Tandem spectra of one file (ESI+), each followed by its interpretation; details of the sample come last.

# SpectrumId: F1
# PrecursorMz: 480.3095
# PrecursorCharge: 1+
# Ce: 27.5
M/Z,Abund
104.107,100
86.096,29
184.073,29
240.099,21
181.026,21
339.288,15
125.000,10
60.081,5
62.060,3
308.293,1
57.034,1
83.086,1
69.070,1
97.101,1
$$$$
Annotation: Composition C23H47NO7P+; not identified further. Likely class: Glycerophospholipids. (p = 1.00). It comes off at 6.7 min.
Peak formulas, by exact mass: 60.081: C3H10N+; 86.096: C5H12N+; 104.107: C5H14NO+; 125.000: C2H6O4P+; 181.026: C5H10O5P+; 240.099: C8H19NO5P+; 339.288: C21H39O3+

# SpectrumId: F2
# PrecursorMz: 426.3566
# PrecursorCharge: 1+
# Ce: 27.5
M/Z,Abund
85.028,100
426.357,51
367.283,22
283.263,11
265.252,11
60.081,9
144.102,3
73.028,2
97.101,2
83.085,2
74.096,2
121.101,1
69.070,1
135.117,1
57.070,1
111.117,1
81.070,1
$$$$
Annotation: Composition C25H48NO4+; not identified further. (p = 1.00). It comes off at 6.7 min.
Peak formulas, by exact mass: 60.081: C3H10N+; 85.028: C4H5O2+; 265.252: C18H33O+; 283.263: C18H35O2+; 367.283: C22H39O4+ loss of C3H9N; 426.357: precursor

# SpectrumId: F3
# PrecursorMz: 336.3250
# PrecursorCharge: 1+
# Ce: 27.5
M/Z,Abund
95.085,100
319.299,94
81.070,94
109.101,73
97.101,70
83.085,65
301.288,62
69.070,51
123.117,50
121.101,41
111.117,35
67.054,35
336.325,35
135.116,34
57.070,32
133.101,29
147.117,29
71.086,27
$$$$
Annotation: C22H42NO+; most likely C22H41NO as [M+H]+. No structure assigned. (p = 0.94). It comes off at 6.6 min.
Peak formulas, by exact mass: 57.070: C4H9+; 67.054: C5H7+; 69.070: C5H9+; 71.086: C5H11+; 81.070: C6H9+; 83.085: C6H11+; 95.085: C7H11+; 97.101: C7H13+; 109.101: C8H13+; 111.117: C8H15+; 121.101: C9H13+; 123.117: C9H15+; 133.101: C10H13+; 135.116: C10H15+; 147.117: C11H15+; 301.288: C22H37+ loss of H2O + NH3; 319.299: C22H39O+ loss of NH3; 336.325: precursor

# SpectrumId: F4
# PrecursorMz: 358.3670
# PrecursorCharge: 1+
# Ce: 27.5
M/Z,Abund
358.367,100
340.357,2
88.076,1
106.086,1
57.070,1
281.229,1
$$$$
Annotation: Composition C22H48NO2+; not identified further. (p = 0.99). It comes off at 6.7 min.
Peak formulas, by exact mass: 57.070: C4H9+; 88.076: C4H10NO+; 106.086: C4H12NO2+; 340.357: C22H46NO+ loss of H2O; 358.367: precursor
Structure candidates for C22H47NO2 [M+H]+, most likely first: Stearyldiethanolamine, CCCCCCCCCCCCCCCCCCN(CCO)CCO, p=38%; other, p=62%

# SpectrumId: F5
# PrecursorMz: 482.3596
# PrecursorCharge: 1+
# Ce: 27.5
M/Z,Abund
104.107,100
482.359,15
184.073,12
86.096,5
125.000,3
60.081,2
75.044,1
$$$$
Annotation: C24H52NO6P, seen as [M+H]+: LPC O-16:0. The spectrum gives chain length, not branching or attachment site. It comes off at 6.8 min.
Peak formulas, by exact mass: 60.081: C3H10N+; 75.044: C3H7O2+; 86.096: C5H12N+; 104.107: C5H14NO+; 125.000: C2H6O4P+; 482.359: precursor

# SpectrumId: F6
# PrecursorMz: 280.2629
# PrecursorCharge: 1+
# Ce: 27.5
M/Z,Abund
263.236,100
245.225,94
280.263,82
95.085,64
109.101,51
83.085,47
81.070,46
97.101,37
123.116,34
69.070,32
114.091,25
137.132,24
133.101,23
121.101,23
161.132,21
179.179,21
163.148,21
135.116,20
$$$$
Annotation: Composition C18H34NO+; not identified further. Possibly formed in the source. (p = 1.00). It comes off at 7.1 min.
Peak formulas, by exact mass: 69.070: C5H9+; 81.070: C6H9+; 83.085: C6H11+; 95.085: C7H11+; 97.101: C7H13+; 109.101: C8H13+; 114.091: C6H12NO+; 121.101: C9H13+; 123.116: C9H15+; 133.101: C10H13+; 135.116: C10H15+; 137.132: C10H17+; 163.148: C12H19+; 179.179: C13H23+; 245.225: C18H29+ loss of H2O + NH3; 263.236: C18H31O+ loss of NH3; 280.263: precursor

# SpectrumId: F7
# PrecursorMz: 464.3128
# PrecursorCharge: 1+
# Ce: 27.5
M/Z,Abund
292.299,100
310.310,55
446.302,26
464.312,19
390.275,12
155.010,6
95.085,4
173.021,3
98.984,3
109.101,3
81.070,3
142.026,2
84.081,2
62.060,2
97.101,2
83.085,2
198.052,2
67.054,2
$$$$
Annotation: C23H47NO6P+; most likely C23H46NO6P as [M+H]+. No structure assigned. (p = 0.97). It comes off at 7.2 min.
Peak formulas, by exact mass: 155.010: C3H8O5P+; 292.299: C20H38N+; 310.310: C20H40NO+; 390.275: C20H41NO4P+ loss of C3H6O2; 446.302: C23H45NO5P+ loss of H2O; 464.312: precursor
Structure candidates for C23H46NO6P [M+H]+, most likely first: CCCCCC=CCC=CCCCCCCCCNCCOP(=O)(O)OCC(O)CO (in silico), p=13%; other, p=87%

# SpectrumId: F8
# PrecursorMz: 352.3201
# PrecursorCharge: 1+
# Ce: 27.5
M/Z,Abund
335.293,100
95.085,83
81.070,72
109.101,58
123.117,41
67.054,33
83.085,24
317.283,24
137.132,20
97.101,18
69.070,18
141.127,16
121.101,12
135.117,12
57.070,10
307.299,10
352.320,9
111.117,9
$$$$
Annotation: Composition C22H42NO2+; not identified further. (p = 1.00). It comes off at 6.8 min.
Peak formulas, by exact mass: 57.070: C4H9+; 67.054: C5H7+; 69.070: C5H9+; 81.070: C6H9+; 83.085: C6H11+; 95.085: C7H11+; 97.101: C7H13+; 109.101: C8H13+; 111.117: C8H15+; 121.101: C9H13+; 123.117: C9H15+; 135.117: C10H15+; 137.132: C10H17+; 141.127: C9H17O+; 307.299: C21H39O+ loss of CH3NO; 317.283: C22H37O+ loss of H2O + NH3; 335.293: C22H39O2+ loss of NH3; 352.320: precursor

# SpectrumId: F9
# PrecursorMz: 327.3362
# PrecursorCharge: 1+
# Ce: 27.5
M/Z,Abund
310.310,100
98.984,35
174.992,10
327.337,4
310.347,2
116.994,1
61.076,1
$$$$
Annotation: C20H43N2O+; most likely C20H42N2O as [M+H]+. No structure assigned. (p = 0.92). It comes off at 7.1 min.
Peak formulas, by exact mass: 310.310: C20H40NO+ loss of NH3; 327.337: precursor
Structure candidates for C20H42N2O [M+H]+, most likely first: N-(2-aminoethyl)octadecanamide, CCCCCCCCCCCCCCCCCC(=O)NCCN, p=17%; CCCCCCCCCCCCCCCCC(=O)NCCCN (in silico), p=5%; other, p=78%

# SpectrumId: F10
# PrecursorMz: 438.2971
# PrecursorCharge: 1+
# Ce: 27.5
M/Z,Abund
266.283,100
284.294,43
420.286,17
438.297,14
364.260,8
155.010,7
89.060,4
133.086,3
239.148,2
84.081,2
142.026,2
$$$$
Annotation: LPE O-16:1, C21H44NO6P, [M+H]+ (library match). It comes off at 7.0 min.
Peak formulas, by exact mass: 84.081: C5H10N+; 142.026: C2H9NO4P+; 155.010: C3H8O5P+; 266.283: C18H36N+; 284.294: C18H38NO+; 364.260: C18H39NO4P+ loss of C3H6O2; 420.286: C21H43NO5P+ loss of H2O; 438.297: precursor

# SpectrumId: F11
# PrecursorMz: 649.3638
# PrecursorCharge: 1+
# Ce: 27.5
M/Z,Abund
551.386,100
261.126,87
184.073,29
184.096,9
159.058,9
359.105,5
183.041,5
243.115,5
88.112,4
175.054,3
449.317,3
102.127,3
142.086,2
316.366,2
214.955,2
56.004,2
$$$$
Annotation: C31H58N2O8PS+; most likely C31H57N2O8PS as [M+H]+. No structure assigned. (p = 0.96). It comes off at 7.0 min.
Peak formulas, by exact mass: 159.058: C6H11N2OS+; 183.041: C5H12O5P+; 184.096: C9H14NO3+; 243.115: C12H20O3P+; 551.386: C31H55N2O4S+ loss of H3PO4
Structure candidates for C31H57N2O8PS [M+H]+, most likely first: CCCCCC=CCC=CCCCCCCCCCC(=O)SCCNC(=O)CCNC(=O)C(O)C(C)(C)COP(=O)(O)O (in silico), p=21%; other, p=79%

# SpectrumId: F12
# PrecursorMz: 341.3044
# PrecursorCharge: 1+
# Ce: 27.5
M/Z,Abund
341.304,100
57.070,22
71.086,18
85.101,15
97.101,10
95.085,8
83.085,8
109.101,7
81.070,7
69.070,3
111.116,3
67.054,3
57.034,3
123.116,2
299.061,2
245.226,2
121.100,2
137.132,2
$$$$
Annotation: Composition C21H41O3+; not identified further. Likely class: Glycerolipids. (p = 1.00). It comes off at 7.0 min.
Peak formulas, by exact mass: 57.034: C3H5O+; 57.070: C4H9+; 67.054: C5H7+; 69.070: C5H9+; 71.086: C5H11+; 81.070: C6H9+; 83.085: C6H11+; 85.101: C6H13+; 95.085: C7H11+; 97.101: C7H13+; 109.101: C8H13+; 111.116: C8H15+; 121.100: C9H13+; 123.116: C9H15+; 137.132: C10H17+; 245.226: C18H29+ loss of C3H12O3; 341.304: precursor

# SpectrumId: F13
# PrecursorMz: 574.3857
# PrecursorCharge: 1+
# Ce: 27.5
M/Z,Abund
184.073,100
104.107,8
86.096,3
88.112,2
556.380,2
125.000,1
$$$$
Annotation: lysophosphatidylcholine; LPC 22:3; C30H56NO7P; [M+H]+. It comes off at 6.8 min.
Peak formulas, by exact mass: 104.107: C5H14NO+

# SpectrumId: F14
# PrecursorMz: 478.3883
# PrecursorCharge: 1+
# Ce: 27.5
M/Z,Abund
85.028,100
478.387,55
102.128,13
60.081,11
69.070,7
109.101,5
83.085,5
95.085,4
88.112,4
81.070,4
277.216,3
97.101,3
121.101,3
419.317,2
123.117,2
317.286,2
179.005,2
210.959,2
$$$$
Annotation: CAR 22:3, C29H51NO4, [M+H]+; acylcarnitine by its class-specific fragments. It comes off at 7.0 min.
Peak formulas, by exact mass: 60.081: C3H10N+; 69.070: C5H9+; 83.085: C6H11+; 85.028: C4H5O2+; 88.112: C5H14N+; 95.085: C7H11+; 102.128: C6H16N+; 109.101: C8H13+; 478.387: precursor

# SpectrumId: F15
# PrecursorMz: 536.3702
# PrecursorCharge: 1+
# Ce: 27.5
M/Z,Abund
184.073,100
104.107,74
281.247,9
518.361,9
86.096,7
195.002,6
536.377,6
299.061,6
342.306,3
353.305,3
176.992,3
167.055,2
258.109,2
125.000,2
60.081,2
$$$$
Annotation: [M+H]+ of LPC 19:1, C27H54NO7P (rule-based lipid annotation). It comes off at 7.0 min.
Peak formulas, by exact mass: 86.096: C5H12N+; 104.107: C5H14NO+; 281.247: C18H33O2+; 518.361: C27H53NO6P+ loss of H2O

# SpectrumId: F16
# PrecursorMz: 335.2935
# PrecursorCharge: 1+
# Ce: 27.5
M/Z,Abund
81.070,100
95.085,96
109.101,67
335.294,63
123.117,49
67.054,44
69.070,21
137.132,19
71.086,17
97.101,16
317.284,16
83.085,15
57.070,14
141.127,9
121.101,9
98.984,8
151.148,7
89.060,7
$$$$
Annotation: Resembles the [M+H]+ spectrum of FA 20:3 (m/z 307.2632); the precursor differs by +C2H4. Ion C22H39O2+, neutral C22H38O2. Probably C2H4 more (chain two carbons longer, or two methyls); the site is not known. Treat the relationship as a lead only. It comes off at 6.7 min.
Peak formulas, by exact mass: 57.070: C4H9+; 67.054: C5H7+; 69.070: C5H9+; 81.070: C6H9+; 83.085: C6H11+; 95.085: C7H11+; 97.101: C7H13+; 109.101: C8H13+; 121.101: C9H13+; 123.117: C9H15+; 137.132: C10H17+; 151.148: C11H19+; 317.284: C22H37O+ loss of H2O; 335.294: precursor

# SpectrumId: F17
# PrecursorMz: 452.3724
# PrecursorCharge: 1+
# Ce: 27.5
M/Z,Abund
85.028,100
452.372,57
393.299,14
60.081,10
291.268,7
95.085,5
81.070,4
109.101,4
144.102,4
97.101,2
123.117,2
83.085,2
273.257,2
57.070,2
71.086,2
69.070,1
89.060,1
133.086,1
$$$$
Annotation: Lipid: CAR 20:2 (C27H49NO4, [M+H]+). Double-bond position and branching are not determined. It comes off at 6.8 min.
Peak formulas, by exact mass: 60.081: C3H10N+; 81.070: C6H9+; 85.028: C4H5O2+; 95.085: C7H11+; 291.268: C20H35O+; 393.299: C24H41O4+ loss of C3H9N; 452.372: precursor

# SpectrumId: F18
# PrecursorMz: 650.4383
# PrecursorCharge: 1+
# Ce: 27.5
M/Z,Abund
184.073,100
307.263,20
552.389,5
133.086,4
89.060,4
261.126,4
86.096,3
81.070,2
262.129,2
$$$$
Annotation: Ion formula probably C33H65NO9P+. (p = 0.85). It comes off at 7.0 min.
Peak formulas, by exact mass: 307.263: C20H35O2+

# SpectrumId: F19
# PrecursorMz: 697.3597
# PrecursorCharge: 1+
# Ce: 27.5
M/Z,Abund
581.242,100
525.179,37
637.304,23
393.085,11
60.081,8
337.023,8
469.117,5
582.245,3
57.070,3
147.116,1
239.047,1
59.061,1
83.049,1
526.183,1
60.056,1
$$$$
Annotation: Unassigned. It comes off at 6.7 min.

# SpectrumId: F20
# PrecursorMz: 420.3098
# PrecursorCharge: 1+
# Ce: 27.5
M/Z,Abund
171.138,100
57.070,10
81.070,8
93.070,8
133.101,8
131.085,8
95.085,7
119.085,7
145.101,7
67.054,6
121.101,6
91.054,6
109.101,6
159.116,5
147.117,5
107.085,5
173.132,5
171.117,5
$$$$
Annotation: Composition C25H42NO4+; not identified further. (p = 0.97). It comes off at 6.8 min.
Peak formulas, by exact mass: 57.070: C4H9+; 67.054: C5H7+; 81.070: C6H9+; 91.054: C7H7+; 93.070: C7H9+; 95.085: C7H11+; 107.085: C8H11+; 109.101: C8H13+; 119.085: C9H11+; 121.101: C9H13+; 131.085: C10H11+; 133.101: C10H13+; 145.101: C11H13+; 147.117: C11H15+; 159.116: C12H15+; 171.117: C13H15+; 171.138: C10H19O2+; 173.132: C13H17+

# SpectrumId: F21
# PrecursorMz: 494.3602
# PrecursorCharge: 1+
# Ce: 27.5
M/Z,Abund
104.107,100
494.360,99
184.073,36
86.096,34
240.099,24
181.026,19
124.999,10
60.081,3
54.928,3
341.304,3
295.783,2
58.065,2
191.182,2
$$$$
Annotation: C25H53NO6P+; most likely C25H52NO6P as [M+H]+. No structure assigned. Likely class: Glycerophospholipids. (p = 0.97). It comes off at 7.1 min.
Peak formulas, by exact mass: 86.096: C5H12N+; 104.107: C5H14NO+; 124.999: C2H6O4P+; 181.026: C5H10O5P+; 240.099: C8H19NO5P+; 494.360: precursor

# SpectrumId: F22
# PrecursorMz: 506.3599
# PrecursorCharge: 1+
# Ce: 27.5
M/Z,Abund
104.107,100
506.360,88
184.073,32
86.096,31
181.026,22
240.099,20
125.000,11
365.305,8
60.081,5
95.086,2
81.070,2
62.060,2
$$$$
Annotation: [M+H]+ of LPC O-18:2, C26H52NO6P. (p = 0.93). It comes off at 6.9 min.
Peak formulas, by exact mass: 60.081: C3H10N+; 86.096: C5H12N+; 104.107: C5H14NO+; 125.000: C2H6O4P+; 181.026: C5H10O5P+; 240.099: C8H19NO5P+; 365.305: C23H41O3+; 506.360: precursor

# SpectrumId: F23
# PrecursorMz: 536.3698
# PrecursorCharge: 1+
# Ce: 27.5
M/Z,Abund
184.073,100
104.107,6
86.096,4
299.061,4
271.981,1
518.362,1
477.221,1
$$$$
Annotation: Fragments are those of a lysophosphatidylcholine. Mass fits LPC 19:1, C27H54NO7P, as [M+H]+. It comes off at 6.6 min.
Peak formulas, by exact mass: 86.096: C5H12N+; 104.107: C5H14NO+

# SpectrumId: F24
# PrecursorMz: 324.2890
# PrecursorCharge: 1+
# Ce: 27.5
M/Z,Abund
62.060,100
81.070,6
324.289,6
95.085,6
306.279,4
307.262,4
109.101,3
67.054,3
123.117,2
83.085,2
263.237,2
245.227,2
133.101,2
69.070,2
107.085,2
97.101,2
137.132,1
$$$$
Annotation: [M+H]+ of NAE 18:2, C20H37NO2. (p = 0.97). It comes off at 6.8 min.
Peak formulas, by exact mass: 62.060: C2H8NO+; 81.070: C6H9+; 95.085: C7H11+; 306.279: C20H36NO+ loss of H2O; 307.262: C20H35O2+ loss of NH3; 324.289: precursor

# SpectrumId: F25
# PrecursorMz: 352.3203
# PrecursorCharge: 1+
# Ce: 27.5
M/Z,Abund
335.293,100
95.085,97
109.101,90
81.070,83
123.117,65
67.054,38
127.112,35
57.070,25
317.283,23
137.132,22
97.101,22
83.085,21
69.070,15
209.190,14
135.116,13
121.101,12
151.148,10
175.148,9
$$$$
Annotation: Composition C22H42NO2+; not identified further. Possibly formed in the source. (p = 1.00). It comes off at 7.1 min.
Peak formulas, by exact mass: 57.070: C4H9+; 67.054: C5H7+; 69.070: C5H9+; 81.070: C6H9+; 83.085: C6H11+; 95.085: C7H11+; 97.101: C7H13+; 109.101: C8H13+; 121.101: C9H13+; 123.117: C9H15+; 127.112: C8H15O+; 135.116: C10H15+; 137.132: C10H17+; 151.148: C11H19+; 175.148: C13H19+; 209.190: C14H25O+; 317.283: C22H37O+ loss of H2O + NH3; 335.293: C22H39O2+ loss of NH3

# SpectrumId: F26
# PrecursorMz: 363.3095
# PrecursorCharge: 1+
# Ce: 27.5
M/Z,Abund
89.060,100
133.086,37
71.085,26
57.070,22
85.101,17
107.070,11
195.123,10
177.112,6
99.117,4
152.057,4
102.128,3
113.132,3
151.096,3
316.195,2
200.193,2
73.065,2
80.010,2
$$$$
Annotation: [M+H]+ of C20H42O5. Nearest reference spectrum 3,6,9,12-Tetraoxatetracosan-1-ol, CCCCCCCCCCCCOCCOCCOCCOCCO; the fit is partial, so an isomer is as likely. Chain, branch and double-bond positions are not determined. It comes off at 6.8 min.
Peak formulas, by exact mass: 57.070: C4H9+; 71.085: C5H11+; 73.065: C4H9O+; 85.101: C6H13+; 99.117: C7H15+; 107.070: C4H11O3+; 113.132: C8H17+; 151.096: C6H15O4+; 195.123: C8H19O5+

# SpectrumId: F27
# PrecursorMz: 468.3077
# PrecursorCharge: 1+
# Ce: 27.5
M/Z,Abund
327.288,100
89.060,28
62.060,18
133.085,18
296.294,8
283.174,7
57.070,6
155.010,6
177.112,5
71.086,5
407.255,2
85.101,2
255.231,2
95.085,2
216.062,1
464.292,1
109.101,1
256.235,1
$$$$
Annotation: lysophosphatidylethanolamine; LPE 17:0; C22H46NO7P; [M+H]+. It comes off at 7.0 min.
Peak formulas, by exact mass: 57.070: C4H9+; 62.060: C2H8NO+; 71.086: C5H11+; 89.060: C4H9O2+; 133.085: C6H13O3+; 155.010: C3H8O5P+; 177.112: C8H17O4+; 296.294: C19H38NO+; 327.288: C20H39O3+

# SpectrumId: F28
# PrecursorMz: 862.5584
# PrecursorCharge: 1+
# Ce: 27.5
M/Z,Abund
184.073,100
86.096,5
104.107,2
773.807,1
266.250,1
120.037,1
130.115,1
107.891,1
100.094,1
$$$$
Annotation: No annotation. It comes off at 7.0 min.

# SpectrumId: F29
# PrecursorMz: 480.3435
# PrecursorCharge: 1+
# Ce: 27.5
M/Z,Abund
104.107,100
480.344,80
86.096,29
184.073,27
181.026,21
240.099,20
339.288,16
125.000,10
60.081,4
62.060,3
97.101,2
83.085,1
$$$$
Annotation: Composition C24H51NO6P+; not identified further. (p = 1.00). It comes off at 6.7 min.
Peak formulas, by exact mass: 60.081: C3H10N+; 86.096: C5H12N+; 104.107: C5H14NO+; 125.000: C2H6O4P+; 181.026: C5H10O5P+; 240.099: C8H19NO5P+; 339.288: C21H39O3+; 480.344: precursor

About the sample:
Mass spectrometer: Thermo Q Exactive Orbitrap
Method: positive mode
Run type: pooled QC
Sample metadata: sample source: Heart; treatment: Control Diet; material: Heart; chromatography: Reversed phase; Imtakt Cadenza CD-C18 (150 x 2.1mm, 3um)
Data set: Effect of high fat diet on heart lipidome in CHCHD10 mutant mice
